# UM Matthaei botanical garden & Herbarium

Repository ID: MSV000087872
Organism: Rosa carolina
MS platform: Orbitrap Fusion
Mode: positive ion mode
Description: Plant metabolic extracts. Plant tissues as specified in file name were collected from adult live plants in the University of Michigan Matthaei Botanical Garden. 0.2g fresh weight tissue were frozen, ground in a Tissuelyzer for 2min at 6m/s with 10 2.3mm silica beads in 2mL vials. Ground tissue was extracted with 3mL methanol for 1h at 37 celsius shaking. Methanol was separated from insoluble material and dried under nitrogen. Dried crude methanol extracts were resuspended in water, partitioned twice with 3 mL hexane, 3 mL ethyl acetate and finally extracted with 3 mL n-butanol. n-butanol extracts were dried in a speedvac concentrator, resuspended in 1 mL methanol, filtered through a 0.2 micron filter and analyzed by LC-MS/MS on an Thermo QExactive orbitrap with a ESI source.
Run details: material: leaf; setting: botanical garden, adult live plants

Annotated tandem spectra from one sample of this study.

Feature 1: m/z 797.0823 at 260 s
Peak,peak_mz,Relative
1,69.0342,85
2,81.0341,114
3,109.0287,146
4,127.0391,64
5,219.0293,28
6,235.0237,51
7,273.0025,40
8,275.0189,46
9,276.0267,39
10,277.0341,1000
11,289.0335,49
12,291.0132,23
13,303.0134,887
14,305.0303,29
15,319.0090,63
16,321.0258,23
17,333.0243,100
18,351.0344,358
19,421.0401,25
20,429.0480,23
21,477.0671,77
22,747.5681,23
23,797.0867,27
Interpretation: Composition C35H25O22+; not identified further.
Peak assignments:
69.0342 C4H5O+
81.0341 C5H5O+
109.0287 C6H5O2+
127.0391 C6H7O3+
235.0237 C11H7O6+
275.0189 C13H7O7+
277.0341 C13H9O7+
289.0335 C14H9O7+
333.0243 C15H9O9+
351.0344 C15H11O10+
477.0671 C21H17O13+
797.0867 precursor

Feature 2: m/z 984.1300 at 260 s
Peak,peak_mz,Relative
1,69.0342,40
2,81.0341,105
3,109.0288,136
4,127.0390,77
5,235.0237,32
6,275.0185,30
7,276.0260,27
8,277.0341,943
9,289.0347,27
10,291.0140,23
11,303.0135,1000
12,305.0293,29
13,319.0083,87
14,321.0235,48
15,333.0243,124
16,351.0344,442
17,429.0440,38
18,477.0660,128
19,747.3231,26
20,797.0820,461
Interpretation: Composition C42H34NO27+; not identified further. Likely class: Tannins.
Ranked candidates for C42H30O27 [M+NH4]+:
COC(=O)C(=O)CC1C(=O)OC2C3COC(=O)c4cc(O)c(O)c(O)c4-c4c(cc(O)c(O)c4O)C(=O)OC2C(OC(=O)c2cc(O)c(O)c4c2C1C(=O)O4)C(OC(=O)c1cc(O)c(O)c(O)c1)O3: 0.08
COC(=O)C1(O)C(=O)C2=C3C(=O)OC(C2O)C(C2OC(=O)c4cc(O)c(O)c(O)c4-c4c(cc(O)c(O)c4O)C(=O)OCC2OC(=O)c2cc(O)c(O)c(O)c2)OC(=O)c2cc(O)c(O)c(O)c2C31: 0.04
not listed: 0.88
Peak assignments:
81.0341 C5H5O+
109.0288 C6H5O2+
127.0390 C6H7O3+
277.0341 C13H9O7+
321.0235 C14H9O9+
333.0243 C15H9O9+
351.0344 C15H11O10+
477.0660 C21H17O13+
797.0820 C35H25O22+

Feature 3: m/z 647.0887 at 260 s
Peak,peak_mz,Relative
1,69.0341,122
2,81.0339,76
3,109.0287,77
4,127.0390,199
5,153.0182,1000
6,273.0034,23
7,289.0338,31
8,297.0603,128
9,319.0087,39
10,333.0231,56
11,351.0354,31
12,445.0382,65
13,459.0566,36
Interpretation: Composition C28H23O18+; not identified further. Likely class: Tannins.
Peak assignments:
69.0341 C4H5O+
81.0339 C5H5O+
109.0287 C6H5O2+
127.0390 C6H7O3+
153.0182 C7H5O4+
297.0603 C13H13O8+
333.0231 C15H9O9+
445.0382 C20H13O12+

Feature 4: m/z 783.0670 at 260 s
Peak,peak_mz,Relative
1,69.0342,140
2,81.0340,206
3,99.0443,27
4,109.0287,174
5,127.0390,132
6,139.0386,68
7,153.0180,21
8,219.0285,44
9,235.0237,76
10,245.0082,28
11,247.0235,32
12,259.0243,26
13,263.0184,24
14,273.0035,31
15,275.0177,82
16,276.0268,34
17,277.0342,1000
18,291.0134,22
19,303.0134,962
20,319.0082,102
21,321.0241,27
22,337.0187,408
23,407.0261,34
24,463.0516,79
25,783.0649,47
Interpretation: C34H23O22+; most likely C34H22O22 as [M+H]+. No structure assigned. Likely class: Tannins.
Peak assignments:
69.0342 C4H5O+
81.0340 C5H5O+
109.0287 C6H5O2+
127.0390 C6H7O3+
139.0386 C7H7O3+
219.0285 C11H7O5+
235.0237 C11H7O6+
275.0177 C13H7O7+
277.0342 C13H9O7+
337.0187 C14H9O10+
463.0516 C20H15O13+
783.0649 precursor

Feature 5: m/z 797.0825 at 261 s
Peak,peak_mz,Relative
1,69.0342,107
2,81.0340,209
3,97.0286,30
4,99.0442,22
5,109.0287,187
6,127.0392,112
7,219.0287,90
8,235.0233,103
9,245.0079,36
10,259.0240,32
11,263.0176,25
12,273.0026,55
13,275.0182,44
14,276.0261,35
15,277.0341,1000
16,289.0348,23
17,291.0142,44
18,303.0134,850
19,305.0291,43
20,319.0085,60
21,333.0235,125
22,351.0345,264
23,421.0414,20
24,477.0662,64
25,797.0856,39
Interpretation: Composition C35H25O22+; not identified further.
Peak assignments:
69.0342 C4H5O+
81.0340 C5H5O+
109.0287 C6H5O2+
127.0392 C6H7O3+
219.0287 C11H7O5+
235.0233 C11H7O6+
275.0182 C13H7O7+
277.0341 C13H9O7+
291.0142 C13H7O8+
305.0291 C14H9O8+
333.0235 C15H9O9+
351.0345 C15H11O10+
477.0662 C21H17O13+
797.0856 precursor

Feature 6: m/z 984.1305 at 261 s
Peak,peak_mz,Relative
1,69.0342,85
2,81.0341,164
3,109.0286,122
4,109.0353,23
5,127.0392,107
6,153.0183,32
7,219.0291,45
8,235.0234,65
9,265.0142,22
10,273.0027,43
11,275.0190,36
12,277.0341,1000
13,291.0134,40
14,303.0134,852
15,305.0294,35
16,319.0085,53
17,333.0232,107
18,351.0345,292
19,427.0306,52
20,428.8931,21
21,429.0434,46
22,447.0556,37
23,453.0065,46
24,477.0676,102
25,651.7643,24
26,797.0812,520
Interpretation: Composition C42H34NO27+; not identified further. Likely class: Tannins.
Ranked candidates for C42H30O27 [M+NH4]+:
COC(=O)C(=O)CC1C(=O)OC2C3COC(=O)c4cc(O)c(O)c(O)c4-c4c(cc(O)c(O)c4O)C(=O)OC2C(OC(=O)c2cc(O)c(O)c4c2C1C(=O)O4)C(OC(=O)c1cc(O)c(O)c(O)c1)O3: 0.08
COC(=O)C1(O)C(=O)C2=C3C(=O)OC(C2O)C(C2OC(=O)c4cc(O)c(O)c(O)c4-c4c(cc(O)c(O)c4O)C(=O)OCC2OC(=O)c2cc(O)c(O)c(O)c2)OC(=O)c2cc(O)c(O)c(O)c2C31: 0.04
not listed: 0.88
Peak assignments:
69.0342 C4H5O+
81.0341 C5H5O+
109.0286 C6H5O2+
127.0392 C6H7O3+
219.0291 C11H7O5+
235.0234 C11H7O6+
277.0341 C13H9O7+
291.0134 C13H7O8+
333.0232 C15H9O9+
351.0345 C15H11O10+
427.0306 C20H11O11+
477.0676 C21H17O13+
797.0812 C35H25O22+

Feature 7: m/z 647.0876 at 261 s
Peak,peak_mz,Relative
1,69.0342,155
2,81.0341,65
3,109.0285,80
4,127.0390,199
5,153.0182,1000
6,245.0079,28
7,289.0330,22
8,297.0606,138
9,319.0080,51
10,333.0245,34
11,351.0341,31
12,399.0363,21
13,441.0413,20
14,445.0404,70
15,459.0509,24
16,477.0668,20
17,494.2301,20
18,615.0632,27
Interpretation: Composition C28H23O18+; not identified further.
Peak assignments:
69.0342 C4H5O+
81.0341 C5H5O+
109.0285 C6H5O2+
127.0390 C6H7O3+
153.0182 C7H5O4+
297.0606 C13H13O8+
445.0404 C20H13O12+

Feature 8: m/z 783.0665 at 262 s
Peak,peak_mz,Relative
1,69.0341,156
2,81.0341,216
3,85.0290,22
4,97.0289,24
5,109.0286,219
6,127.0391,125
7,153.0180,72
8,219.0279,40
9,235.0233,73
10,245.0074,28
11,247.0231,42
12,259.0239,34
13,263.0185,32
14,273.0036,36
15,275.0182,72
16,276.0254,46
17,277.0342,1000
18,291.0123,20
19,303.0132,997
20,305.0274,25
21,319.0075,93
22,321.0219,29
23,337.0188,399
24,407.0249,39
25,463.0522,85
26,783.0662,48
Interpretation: C34H23O22+; most likely C34H22O22 as [M+H]+. No structure assigned. Likely class: Tannins.
Peak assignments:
69.0341 C4H5O+
81.0341 C5H5O+
109.0286 C6H5O2+
127.0391 C6H7O3+
153.0180 C7H5O4+
235.0233 C11H7O6+
247.0231 C12H7O6+
275.0182 C13H7O7+
277.0342 C13H9O7+
337.0188 C14H9O10+
463.0522 C20H15O13+
783.0662 precursor

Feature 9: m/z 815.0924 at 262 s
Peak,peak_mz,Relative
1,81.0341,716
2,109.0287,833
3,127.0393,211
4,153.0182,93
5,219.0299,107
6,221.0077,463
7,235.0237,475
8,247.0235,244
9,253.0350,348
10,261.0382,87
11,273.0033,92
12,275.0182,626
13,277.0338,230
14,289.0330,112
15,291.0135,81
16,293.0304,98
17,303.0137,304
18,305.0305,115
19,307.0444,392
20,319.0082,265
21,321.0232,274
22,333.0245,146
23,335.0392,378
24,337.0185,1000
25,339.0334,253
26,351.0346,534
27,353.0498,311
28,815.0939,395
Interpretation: Composition C35H27O23+; not identified further. Likely class: Tannins.
Peak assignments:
81.0341 C5H5O+
109.0287 C6H5O2+
127.0393 C6H7O3+
153.0182 C7H5O4+
219.0299 C11H7O5+
235.0237 C11H7O6+
247.0235 C12H7O6+
253.0350 C11H9O7+
275.0182 C13H7O7+
277.0338 C13H9O7+
291.0135 C13H7O8+
293.0304 C13H9O8+
305.0305 C14H9O8+
307.0444 C14H11O8+
321.0232 C14H9O9+
333.0245 C15H9O9+
335.0392 C15H11O9+
337.0185 C14H9O10+
339.0334 C14H11O10+
351.0346 C15H11O10+
353.0498 C15H13O10+
815.0939 precursor

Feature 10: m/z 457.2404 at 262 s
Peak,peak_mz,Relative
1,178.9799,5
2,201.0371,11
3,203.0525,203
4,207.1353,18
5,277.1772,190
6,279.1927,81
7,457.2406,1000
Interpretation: C21H38NaO9+; most likely C21H38O9 as [M+Na]+. No structure assigned. Likely class: Prenol lipids.
Peak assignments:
201.0371 C6H10NaO6+
203.0525 C6H12NaO6+
207.1353 C11H20NaO2+
277.1772 C15H26NaO3+
279.1927 C15H28NaO3+
457.2406 precursor

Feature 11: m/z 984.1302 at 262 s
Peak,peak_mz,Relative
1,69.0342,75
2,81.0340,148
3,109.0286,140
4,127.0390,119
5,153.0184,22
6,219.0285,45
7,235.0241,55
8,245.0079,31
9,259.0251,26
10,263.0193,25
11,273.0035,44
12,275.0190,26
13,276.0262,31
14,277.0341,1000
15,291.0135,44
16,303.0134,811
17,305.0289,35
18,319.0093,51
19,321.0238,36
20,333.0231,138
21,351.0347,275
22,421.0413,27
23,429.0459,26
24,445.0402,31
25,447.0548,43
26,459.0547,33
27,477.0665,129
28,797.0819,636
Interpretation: Composition C42H34NO27+; not identified further. Likely class: Tannins.
Ranked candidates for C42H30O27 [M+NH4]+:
COC(=O)C(=O)CC1C(=O)OC2C3COC(=O)c4cc(O)c(O)c(O)c4-c4c(cc(O)c(O)c4O)C(=O)OC2C(OC(=O)c2cc(O)c(O)c4c2C1C(=O)O4)C(OC(=O)c1cc(O)c(O)c(O)c1)O3: 0.08
COC(=O)C1(O)C(=O)C2=C3C(=O)OC(C2O)C(C2OC(=O)c4cc(O)c(O)c(O)c4-c4c(cc(O)c(O)c4O)C(=O)OCC2OC(=O)c2cc(O)c(O)c(O)c2)OC(=O)c2cc(O)c(O)c(O)c2C31: 0.04
not listed: 0.88
Peak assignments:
69.0342 C4H5O+
81.0340 C5H5O+
109.0286 C6H5O2+
127.0390 C6H7O3+
219.0285 C11H7O5+
235.0241 C11H7O6+
277.0341 C13H9O7+
291.0135 C13H7O8+
333.0231 C15H9O9+
351.0347 C15H11O10+
447.0548 C20H15O12+
477.0665 C21H17O13+
797.0819 C35H25O22+

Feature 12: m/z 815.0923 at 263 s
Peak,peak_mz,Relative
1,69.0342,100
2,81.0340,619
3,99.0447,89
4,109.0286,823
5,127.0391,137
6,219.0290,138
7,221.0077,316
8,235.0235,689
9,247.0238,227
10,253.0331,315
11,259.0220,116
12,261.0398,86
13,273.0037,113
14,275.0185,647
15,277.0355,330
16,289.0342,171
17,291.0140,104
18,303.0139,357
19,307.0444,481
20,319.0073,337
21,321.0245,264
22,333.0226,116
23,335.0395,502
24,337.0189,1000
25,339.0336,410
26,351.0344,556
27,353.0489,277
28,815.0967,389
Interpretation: Composition C35H27O23+; not identified further. Likely class: Tannins.
Peak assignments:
69.0342 C4H5O+
81.0340 C5H5O+
99.0447 C5H7O2+
109.0286 C6H5O2+
127.0391 C6H7O3+
219.0290 C11H7O5+
235.0235 C11H7O6+
247.0238 C12H7O6+
261.0398 C13H9O6+
275.0185 C13H7O7+
277.0355 C13H9O7+
289.0342 C14H9O7+
291.0140 C13H7O8+
307.0444 C14H11O8+
321.0245 C14H9O9+
335.0395 C15H11O9+
337.0189 C14H9O10+
339.0336 C14H11O10+
351.0344 C15H11O10+
353.0489 C15H13O10+
815.0967 precursor
